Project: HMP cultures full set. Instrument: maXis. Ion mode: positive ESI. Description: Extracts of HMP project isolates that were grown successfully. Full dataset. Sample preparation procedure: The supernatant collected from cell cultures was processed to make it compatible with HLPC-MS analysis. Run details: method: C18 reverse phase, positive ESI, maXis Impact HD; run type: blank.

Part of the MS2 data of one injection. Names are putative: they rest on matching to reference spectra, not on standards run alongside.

{"spectrumId": 1, "precursorMz": 285.0201, "z": "1+", "rtS": 149, "peaks": [[92.0485, 14, "C6H6N+"], [108.0437, 34, "C6H6NO+"], [130.0142, 4], [156.0109, 100, "C6H6NO2S+"], [157.0146, 7], [158.0092, 2], [285.0211, 20, "precursor"]]}
-> Putatively Sulfachloropyridazine (C10H9ClN4O2S, [M+H]+): Nc1ccc(S(=O)(=O)Nc2ccc(Cl)nn2)cc1 The isomer Sulfaclozine (Nc1ccc(S(=O)(=O)Nc2cncc(Cl)n2)cc1) fits about as well.

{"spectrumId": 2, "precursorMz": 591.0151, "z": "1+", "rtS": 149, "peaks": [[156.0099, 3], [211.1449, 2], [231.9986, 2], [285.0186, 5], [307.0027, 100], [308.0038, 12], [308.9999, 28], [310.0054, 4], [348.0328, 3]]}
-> Composition C20H18Cl2N8NaO4S2+; not identified further. Likely class: Benzene and substituted derivatives.

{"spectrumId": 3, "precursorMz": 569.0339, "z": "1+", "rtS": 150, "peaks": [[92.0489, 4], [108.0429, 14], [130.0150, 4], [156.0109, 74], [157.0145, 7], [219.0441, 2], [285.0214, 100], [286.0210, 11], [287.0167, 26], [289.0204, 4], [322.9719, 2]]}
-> Composition C20H19Cl2N8O4S2+; not identified further. Likely class: Benzene and substituted derivatives.

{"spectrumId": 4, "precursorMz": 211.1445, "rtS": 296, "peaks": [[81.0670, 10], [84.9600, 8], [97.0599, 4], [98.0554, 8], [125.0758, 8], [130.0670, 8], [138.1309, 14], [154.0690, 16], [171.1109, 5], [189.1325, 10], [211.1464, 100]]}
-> Not annotated.

{"spectrumId": 5, "precursorMz": 166.0979, "z": "1+", "rtS": 542, "peaks": [[83.0600, 15, "C4H7N2+"], [121.0768, 11, "C7H9N2+"], [124.0872, 87, "C6H10N3+"], [125.0832, 13], [148.0868, 39, "C8H10N3+"], [166.0962, 100, "precursor"]]}
-> Likely formula C8H11N3O ([M+H]+, ion C8H12N3O+).

{"spectrumId": 6, "precursorMz": 509.5044, "z": "1+", "rtS": 559, "peaks": [[177.0891, 6], [226.2140, 18], [243.2432, 20, "C14H31N2O+"], [253.2631, 28, "C16H33N2+"], [254.2480, 100, "C16H32NO+"], [255.2519, 14], [271.2730, 60, "C16H35N2O+"], [272.2809, 6], [281.2968, 17], [282.2784, 52, "C18H36NO+"], [283.2856, 9], [299.3074, 56], [300.3070, 14], [309.3150, 9, "C21H41O+"], [310.3086, 15, "C20H40NO+"], [327.3372, 9, "C20H43N2O+"], [507.3390, 5], [509.5035, 66, "precursor"]]}
-> Likely formula C32H64N2O2 ([M+H]+, ion C32H65N2O2+). Likely class: Fatty Acyls.
Candidates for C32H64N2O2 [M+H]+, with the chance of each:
0.50 N-[2-(tetradecanoylamino)ethyl]hexadecanamide, CCCCCCCCCCCCCCCC(=O)NCCNC(=O)CCCCCCCCCCCCC
0.50 not listed

{"spectrumId": 7, "precursorMz": 138.1017, "z": "1+", "rtS": 593, "peaks": [[96.0541, 6, "C4H6N3+"], [110.0693, 5], [111.0580, 7], [121.0759, 10, "C7H9N2+"], [138.1027, 100, "precursor"]]}
-> Likely formula C7H11N3 ([M+H]+, ion C7H12N3+).
Candidates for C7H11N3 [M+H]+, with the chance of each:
0.16 4,5,6,7-tetrahydrobenzimidazol-1-amine, Nn1cnc2c1CCCC2
0.06 4-methyl-4,5,6,7-tetrahydro-1H-pyrazolo[5,4-b]pyridine, CC1CCNc2[nH]ncc21
0.06 1,2,3,4,6,7-hexahydropyrido[3,4-b]pyrazine, C1=C2NCCNC2=CNC1
0.04 5,6,7,8-tetrahydroimidazo[1,2-a]pyridin-3-amine, Nc1cnc2n1CCCC2
0.68 not listed
